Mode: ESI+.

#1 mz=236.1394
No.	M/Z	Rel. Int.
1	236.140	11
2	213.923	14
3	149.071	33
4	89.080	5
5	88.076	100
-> C12H18N3O2+; most likely C12H17N3O2 as [M+H]+. No structure assigned. Confidence 0.96. RT = 57 s.
Structure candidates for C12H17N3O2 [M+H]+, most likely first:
N-(3-amino-4-methylphenyl)morpholine-4-carboxamide, Cc1ccc(NC(=O)N2CCOCC2)cc1N 0.23
N-(5-amino-2-methylphenyl)morpholine-4-carboxamide, Cc1ccc(N)cc1NC(=O)N1CCOCC1 0.05
something else 0.72
Peak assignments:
236.140 = C12H18N3O2+ (precursor)
149.071 = C8H9N2O+ loss of C4H9NO
88.076 = C4H10NO+

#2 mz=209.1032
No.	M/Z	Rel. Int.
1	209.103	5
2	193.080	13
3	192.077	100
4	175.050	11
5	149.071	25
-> Composition C9H13N4O2+; not identified further. Confidence 1.00. RT = 49 s.
Peak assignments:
209.103 = C9H13N4O2+ (precursor)
192.077 = C9H10N3O2+ loss of NH3
149.071 = C8H9N2O+ loss of CH4N2O

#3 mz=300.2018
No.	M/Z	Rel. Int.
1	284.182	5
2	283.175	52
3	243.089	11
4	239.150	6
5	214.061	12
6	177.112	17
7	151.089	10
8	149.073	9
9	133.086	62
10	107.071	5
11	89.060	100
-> [M+NH4]+ of C12H26O7: Hexaethylene glycol, OCCOCCOCCOCCOCCOCCO. Class: Organooxygen compounds. Confidence 0.92. RT = 84 s.
Structure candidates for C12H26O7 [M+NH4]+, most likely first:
Hexaethylene glycol, OCCOCCOCCOCCOCCOCCO 0.92
something else 0.08
Peak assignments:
283.175 = C12H27O7+ loss of NH3
239.150 = C10H23O6+ (piece *OCCOCCOCCOCCOCCO)
107.071 = C4H11O3+ (piece *OCCOCCO)
89.060 = C4H9O2+ (piece *CCOCCO)

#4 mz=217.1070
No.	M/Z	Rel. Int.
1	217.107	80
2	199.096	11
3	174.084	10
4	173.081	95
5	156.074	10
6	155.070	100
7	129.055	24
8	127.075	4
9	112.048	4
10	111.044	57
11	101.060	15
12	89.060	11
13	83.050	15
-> Composition C10H17O5+; not identified further. Confidence 0.99. RT = 115 s.
Peak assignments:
217.107 = C10H17O5+ (precursor)
199.096 = C10H15O4+ loss of H2O
173.081 = C8H13O4+ loss of C2H4O
129.055 = C6H9O3+ loss of C4H8O2
127.075 = C7H11O2+ loss of C3H6O3
111.044 = C6H7O2+
101.060 = C5H9O2+
89.060 = C4H9O2+
83.050 = C5H7O+

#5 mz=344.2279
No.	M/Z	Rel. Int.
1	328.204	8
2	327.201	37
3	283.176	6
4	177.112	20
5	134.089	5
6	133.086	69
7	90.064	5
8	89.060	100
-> [M+NH4]+ of C14H30O8: heptaethylene glycol, OCCOCCOCCOCCOCCOCCOCCO. Class: Organooxygen compounds. Confidence 0.96. RT = 108 s.
Structure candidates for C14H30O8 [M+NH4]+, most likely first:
heptaethylene glycol, OCCOCCOCCOCCOCCOCCOCCO 0.96
something else 0.04
Peak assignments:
327.201 = C14H31O8+ loss of NH3
283.176 = C12H27O7+ (piece *OCCOCCOCCOCCOCCOCCO)
177.112 = C8H17O4+ (piece *CCOCCOCCOCCO)
89.060 = C4H9O2+ (piece *CCOCCO)

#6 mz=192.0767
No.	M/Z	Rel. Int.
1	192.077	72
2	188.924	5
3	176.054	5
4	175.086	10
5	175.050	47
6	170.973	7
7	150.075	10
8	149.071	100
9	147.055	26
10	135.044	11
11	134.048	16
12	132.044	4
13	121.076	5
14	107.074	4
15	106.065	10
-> Composition C9H10N3O2+; not identified further. Confidence 1.00. RT = 41 s.
Peak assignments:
192.077 = C9H10N3O2+ (precursor)
175.050 = C9H7N2O2+ loss of NH3
149.071 = C8H9N2O+ loss of HNCO
147.055 = C8H7N2O+ loss of CH3NO
135.044 = C8H7O2+ loss of CH3N3
134.048 = C7H6N2O+•
132.044 = C8H6NO+ loss of CH4N2O
121.076 = C7H9N2+ loss of C2HNO2
106.065 = C7H8N+ loss of C2H2N2O2

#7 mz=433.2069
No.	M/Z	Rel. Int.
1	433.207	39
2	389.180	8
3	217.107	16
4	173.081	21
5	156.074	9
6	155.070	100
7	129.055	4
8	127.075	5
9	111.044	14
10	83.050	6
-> Composition C20H33O10+; not identified further. Class: Carboxylic acids and derivatives. Confidence 0.94. RT = 57 s.
Peak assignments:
433.207 = C20H33O10+ (precursor)
389.180 = C18H29O9+ loss of C2H4O
217.107 = C10H17O5+
173.081 = C8H13O4+
129.055 = C6H9O3+
127.075 = C7H11O2+
111.044 = C6H7O2+
83.050 = C5H7O+

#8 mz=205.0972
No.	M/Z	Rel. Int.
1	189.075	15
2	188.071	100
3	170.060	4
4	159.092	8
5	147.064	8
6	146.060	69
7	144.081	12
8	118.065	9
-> [M+H]+, C11H12N2O2, NC(Cc1c[nH]c2ccccc12)C(=O)O, Tryptophan [level 2] Could also be O=C(O)CNCc1c[nH]c2ccccc12. RT = 58 s.
Peak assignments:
188.071 = C11H10NO2+ loss of NH3
170.060 = C11H8NO+ loss of H2O + NH3
159.092 = C10H11N2+ loss of CH2O2
146.060 = C9H8NO+ loss of C2H5NO
144.081 = C10H10N+ loss of CH3NO2
118.065 = C8H8N+ loss of C3H5NO2

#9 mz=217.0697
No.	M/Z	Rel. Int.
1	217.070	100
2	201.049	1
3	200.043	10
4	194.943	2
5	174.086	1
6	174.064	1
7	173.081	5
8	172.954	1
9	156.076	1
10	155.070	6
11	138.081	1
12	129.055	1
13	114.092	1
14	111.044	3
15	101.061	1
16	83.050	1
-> Composition C8H10N4NaO2+; not identified further. This ion alone may not settle the call. Confidence 0.98. RT = 33 s.
Peak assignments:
217.070 = C8H10N4NaO2+ (precursor)
200.043 = C8H7N3NaO2+ loss of NH3
174.064 = C7H9N3NaO+ loss of HNCO
173.081 = C7H10N4Na+ loss of CO2
129.055 = C7H8NNa+•
111.044 = C6H7O2+

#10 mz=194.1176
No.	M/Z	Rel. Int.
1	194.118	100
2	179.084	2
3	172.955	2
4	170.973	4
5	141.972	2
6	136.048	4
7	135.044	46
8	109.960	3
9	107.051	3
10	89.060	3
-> Composition C11H16NO2+; not identified further. Confidence 0.99. RT = 97 s.
Peak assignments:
194.118 = C11H16NO2+ (precursor)
135.044 = C8H7O2+ loss of C3H9N

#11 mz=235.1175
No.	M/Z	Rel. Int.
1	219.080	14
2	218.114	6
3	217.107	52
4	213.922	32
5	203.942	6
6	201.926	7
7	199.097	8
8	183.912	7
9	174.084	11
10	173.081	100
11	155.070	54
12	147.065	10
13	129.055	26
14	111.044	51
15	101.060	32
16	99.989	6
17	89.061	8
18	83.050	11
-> C10H19O6+; most likely C10H18O6 as [M+H]+. No structure assigned. Confidence 1.00. RT = 110 s.
Structure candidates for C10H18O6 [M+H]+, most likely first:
6-[2-(2-hydroxyethoxy)ethoxy]-6-oxohexanoic acid, O=C(O)CCCCC(=O)OCCOCCO 0.10
bis(2-hydroxyethyl) hexanedioate, O=C(CCCCC(=O)OCCO)OCCO 0.06
something else 0.84
Peak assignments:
217.107 = C10H17O5+ loss of H2O
199.097 = C10H15O4+ loss of 2 H2O
173.081 = C8H13O4+ loss of C2H6O2
147.065 = C6H11O4+ loss of C4H8O2
129.055 = C6H9O3+
111.044 = C6H7O2+
101.060 = C5H9O2+
83.050 = C5H7O+

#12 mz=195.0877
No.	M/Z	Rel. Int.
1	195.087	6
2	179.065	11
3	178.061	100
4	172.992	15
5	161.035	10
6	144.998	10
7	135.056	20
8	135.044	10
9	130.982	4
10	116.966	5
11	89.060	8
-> Composition C8H11N4O2+; not identified further. Confidence 1.00. RT = 34 s.
Structure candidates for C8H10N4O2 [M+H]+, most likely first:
[3-(carbamoylamino)phenyl]urea, NC(=O)Nc1cccc(NC(N)=O)c1 0.38
3-(2-carbamoylhydrazinyl)benzamide, NC(=O)NNc1cccc(C(N)=O)c1 0.04
something else 0.58
Peak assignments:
195.087 = C8H11N4O2+ (precursor)
178.061 = C8H8N3O2+ loss of NH3
135.056 = C7H7N2O+ loss of CH4N2O

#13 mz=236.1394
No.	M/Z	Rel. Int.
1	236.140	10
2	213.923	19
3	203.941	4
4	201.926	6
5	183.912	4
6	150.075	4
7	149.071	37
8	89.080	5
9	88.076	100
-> C12H18N3O2+; most likely C12H17N3O2 as [M+H]+. No structure assigned. Confidence 0.96. RT = 64 s.
Structure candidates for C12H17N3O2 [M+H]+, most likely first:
N-(3-amino-4-methylphenyl)morpholine-4-carboxamide, Cc1ccc(NC(=O)N2CCOCC2)cc1N 0.23
N-(5-amino-2-methylphenyl)morpholine-4-carboxamide, Cc1ccc(N)cc1NC(=O)N1CCOCC1 0.05
something else 0.72
Peak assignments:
236.140 = C12H18N3O2+ (precursor)
149.071 = C8H9N2O+ loss of C4H9NO
88.076 = C4H10NO+

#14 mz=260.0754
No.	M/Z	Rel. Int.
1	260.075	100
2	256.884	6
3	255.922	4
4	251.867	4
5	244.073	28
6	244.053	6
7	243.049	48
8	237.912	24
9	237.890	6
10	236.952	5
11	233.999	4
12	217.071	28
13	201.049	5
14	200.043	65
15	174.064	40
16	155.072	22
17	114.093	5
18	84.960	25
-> C9H11N5NaO3+; most likely C9H11N5O3 as [M+Na]+. No structure assigned. This ion alone may not settle the call. Confidence 0.91. RT = 99 s.
Peak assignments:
260.075 = C9H11N5NaO3+ (precursor)
243.049 = C9H8N4NaO3+ loss of NH3
217.071 = C8H10N4NaO2+ loss of HNCO
200.043 = C8H7N3NaO2+ loss of CH4N2O

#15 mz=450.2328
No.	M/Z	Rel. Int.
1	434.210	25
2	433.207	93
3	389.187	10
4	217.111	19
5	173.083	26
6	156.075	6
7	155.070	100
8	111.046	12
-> Composition C20H36NO10+; not identified further. Class: Carboxylic acids and derivatives. Confidence 0.99. RT = 35 s.
Peak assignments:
433.207 = C20H33O10+ loss of NH3
217.111 = C13H15NO2+•
173.083 = C11H11NO+•

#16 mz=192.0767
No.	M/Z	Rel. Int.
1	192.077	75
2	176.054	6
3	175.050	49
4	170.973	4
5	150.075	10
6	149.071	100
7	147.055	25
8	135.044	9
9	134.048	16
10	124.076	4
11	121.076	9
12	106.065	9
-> Composition C9H10N3O2+; not identified further. Confidence 1.00. RT = 46 s.
Peak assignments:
192.077 = C9H10N3O2+ (precursor)
175.050 = C9H7N2O2+ loss of NH3
149.071 = C8H9N2O+ loss of HNCO
147.055 = C8H7N2O+ loss of CH3NO
135.044 = C8H7O2+ loss of CH3N3
134.048 = C7H6N2O+•
124.076 = C7H10NO+ loss of C2N2O
121.076 = C7H9N2+ loss of C2HNO2
106.065 = C7H8N+ loss of C2H2N2O2

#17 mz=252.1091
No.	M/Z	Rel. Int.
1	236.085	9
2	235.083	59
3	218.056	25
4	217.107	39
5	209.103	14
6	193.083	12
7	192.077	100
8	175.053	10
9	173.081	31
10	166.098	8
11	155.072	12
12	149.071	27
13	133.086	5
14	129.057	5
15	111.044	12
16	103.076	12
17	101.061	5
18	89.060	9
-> C10H14N5O3+; most likely C10H13N5O3 as [M+H]+. No structure assigned. Class: Benzene and substituted derivatives. Confidence 0.96. RT = 118 s.
Peak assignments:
235.083 = C10H11N4O3+ loss of NH3
209.103 = C9H13N4O2+ loss of HNCO
192.077 = C9H10N3O2+ loss of CH4N2O
166.098 = C8H12N3O+ loss of C2H2N2O2
149.071 = C8H9N2O+
111.044 = C6H7O2+
103.076 = C5H11O2+
89.060 = C4H9O2+

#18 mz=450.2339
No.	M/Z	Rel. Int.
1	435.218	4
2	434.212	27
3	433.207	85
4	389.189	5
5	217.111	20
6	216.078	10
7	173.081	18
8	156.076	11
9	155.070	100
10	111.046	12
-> Composition C20H36NO10+; not identified further. Class: Carboxylic acids and derivatives. Confidence 0.99. RT = 65 s.
Peak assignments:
433.207 = C20H33O10+ loss of NH3
217.111 = C13H15NO2+•
216.078 = C13H12O3+•
173.081 = C8H13O4+

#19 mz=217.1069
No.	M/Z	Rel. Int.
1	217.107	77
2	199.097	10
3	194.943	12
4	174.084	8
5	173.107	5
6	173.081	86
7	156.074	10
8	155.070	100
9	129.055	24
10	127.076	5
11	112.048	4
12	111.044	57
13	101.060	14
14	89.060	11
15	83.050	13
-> Composition C10H17O5+; not identified further. Confidence 0.99. RT = 109 s.
Peak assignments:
217.107 = C10H17O5+ (precursor)
199.097 = C10H15O4+ loss of H2O
173.081 = C8H13O4+ loss of C2H4O
129.055 = C6H9O3+ loss of C4H8O2
127.076 = C7H11O2+ loss of C3H6O3
111.044 = C6H7O2+
101.060 = C5H9O2+
89.060 = C4H9O2+
83.050 = C5H7O+

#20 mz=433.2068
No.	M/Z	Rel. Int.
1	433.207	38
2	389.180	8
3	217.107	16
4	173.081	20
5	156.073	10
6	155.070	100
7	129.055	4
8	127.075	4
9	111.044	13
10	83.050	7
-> Composition C20H33O10+; not identified further. Class: Carboxylic acids and derivatives. Confidence 0.94. RT = 63 s.
Peak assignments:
433.207 = C20H33O10+ (precursor)
389.180 = C18H29O9+ loss of C2H4O
217.107 = C10H17O5+
173.081 = C8H13O4+
129.055 = C6H9O3+
127.075 = C7H11O2+
111.044 = C6H7O2+
83.050 = C5H7O+

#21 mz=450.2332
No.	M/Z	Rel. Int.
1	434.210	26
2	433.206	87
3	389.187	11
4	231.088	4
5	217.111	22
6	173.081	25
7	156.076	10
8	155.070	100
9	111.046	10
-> Composition C20H36NO10+; not identified further. Confidence 0.99. RT = 41 s.
Peak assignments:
433.206 = C20H33O10+ loss of NH3
217.111 = C13H15NO2+•
173.081 = C8H13O4+

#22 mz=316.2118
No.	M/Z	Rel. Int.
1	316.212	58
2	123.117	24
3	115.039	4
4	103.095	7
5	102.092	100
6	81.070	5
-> C16H30NO5+; most likely C16H29NO5 as [M+H]+. No structure assigned. Class: Fatty Acyls. Confidence 0.92. RT = 110 s.
Structure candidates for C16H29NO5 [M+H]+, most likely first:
COC(=O)CCC(=O)OCCN1C(C)(C)CC(O)CC1(C)C 0.11
CC1(C)CC(OC(=O)CCCC(=O)O)CC(C)(C)N1CCO (in silico) 0.03
COC(=O)CCC(=O)OC1CC(C)(C)N(CCO)C(C)(C)C1 (in silico) 0.03
something else 0.83
Peak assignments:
316.212 = C16H30NO5+ (precursor)
123.117 = C9H15+
115.039 = C5H7O3+
102.092 = C5H12NO+
81.070 = C6H9+

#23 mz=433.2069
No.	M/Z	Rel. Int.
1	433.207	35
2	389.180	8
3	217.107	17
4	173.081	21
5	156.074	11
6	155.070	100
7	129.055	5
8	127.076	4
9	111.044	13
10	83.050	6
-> Composition C20H33O10+; not identified further. Class: Carboxylic acids and derivatives. Confidence 0.94. RT = 81 s.
Peak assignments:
433.207 = C20H33O10+ (precursor)
389.180 = C18H29O9+ loss of C2H4O
217.107 = C10H17O5+
173.081 = C8H13O4+
129.055 = C6H9O3+
127.076 = C7H11O2+
111.044 = C6H7O2+
83.050 = C5H7O+

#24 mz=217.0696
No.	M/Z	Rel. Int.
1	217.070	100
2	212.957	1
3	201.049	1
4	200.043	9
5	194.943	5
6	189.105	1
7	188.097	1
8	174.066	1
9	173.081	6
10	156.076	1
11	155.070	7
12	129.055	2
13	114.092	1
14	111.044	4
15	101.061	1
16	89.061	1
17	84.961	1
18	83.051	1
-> Composition C8H10N4NaO2+; not identified further. This ion alone may not settle the call. Confidence 0.98. RT = 38 s.
Peak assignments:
217.070 = C8H10N4NaO2+ (precursor)
200.043 = C8H7N3NaO2+ loss of NH3
173.081 = C7H10N4Na+ loss of CO2
129.055 = C7H8NNa+•
111.044 = C6H7O2+

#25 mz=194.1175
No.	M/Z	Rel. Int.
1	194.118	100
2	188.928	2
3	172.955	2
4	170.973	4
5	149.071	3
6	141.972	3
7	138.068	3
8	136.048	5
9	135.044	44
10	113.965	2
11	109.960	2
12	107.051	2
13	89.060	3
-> Composition C11H16NO2+; not identified further. Confidence 0.99. RT = 111 s.
Peak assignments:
194.118 = C11H16NO2+ (precursor)
135.044 = C8H7O2+ loss of C3H9N

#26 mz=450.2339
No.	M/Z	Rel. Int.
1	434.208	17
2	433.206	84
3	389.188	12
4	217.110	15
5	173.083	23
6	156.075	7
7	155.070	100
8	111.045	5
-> Composition C20H36NO10+; not identified further. Class: Carboxylic acids and derivatives. Confidence 0.99. RT = 30 s.
Peak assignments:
433.206 = C20H33O10+ loss of NH3
217.110 = C13H15NO2+•
173.083 = C11H11NO+•
111.045 = C6H7O2+

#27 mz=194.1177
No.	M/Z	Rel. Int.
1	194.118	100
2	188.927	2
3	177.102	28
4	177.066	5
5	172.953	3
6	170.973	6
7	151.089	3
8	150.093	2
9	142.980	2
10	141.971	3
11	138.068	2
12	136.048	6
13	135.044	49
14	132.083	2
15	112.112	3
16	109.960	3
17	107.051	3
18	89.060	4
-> Composition C11H16NO2+; not identified further. Confidence 0.98. RT = 80 s.
Peak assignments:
194.118 = C11H16NO2+ (precursor)
135.044 = C8H7O2+ loss of C3H9N
112.112 = C7H14N+ loss of C4H2O2

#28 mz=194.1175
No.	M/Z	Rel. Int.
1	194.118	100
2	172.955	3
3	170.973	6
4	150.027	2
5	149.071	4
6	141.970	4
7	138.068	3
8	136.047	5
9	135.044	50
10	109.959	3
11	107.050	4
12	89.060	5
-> Composition C11H16NO2+; not identified further. Confidence 0.99. RT = 116 s.
Peak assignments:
194.118 = C11H16NO2+ (precursor)
135.044 = C8H7O2+ loss of C3H9N
107.050 = C7H7O+ loss of C4H9NO

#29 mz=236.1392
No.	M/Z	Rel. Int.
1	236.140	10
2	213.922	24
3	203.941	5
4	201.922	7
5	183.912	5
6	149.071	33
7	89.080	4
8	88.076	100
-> C12H18N3O2+; most likely C12H17N3O2 as [M+H]+. No structure assigned. Confidence 0.96. RT = 51 s.
Structure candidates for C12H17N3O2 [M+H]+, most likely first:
N-(3-amino-4-methylphenyl)morpholine-4-carboxamide, Cc1ccc(NC(=O)N2CCOCC2)cc1N 0.23
N-(5-amino-2-methylphenyl)morpholine-4-carboxamide, Cc1ccc(N)cc1NC(=O)N1CCOCC1 0.05
something else 0.72
Peak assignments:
236.140 = C12H18N3O2+ (precursor)
149.071 = C8H9N2O+ loss of C4H9NO
88.076 = C4H10NO+

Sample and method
Species: Homo sapiens
Mass spectrometer: Q Exactive
Study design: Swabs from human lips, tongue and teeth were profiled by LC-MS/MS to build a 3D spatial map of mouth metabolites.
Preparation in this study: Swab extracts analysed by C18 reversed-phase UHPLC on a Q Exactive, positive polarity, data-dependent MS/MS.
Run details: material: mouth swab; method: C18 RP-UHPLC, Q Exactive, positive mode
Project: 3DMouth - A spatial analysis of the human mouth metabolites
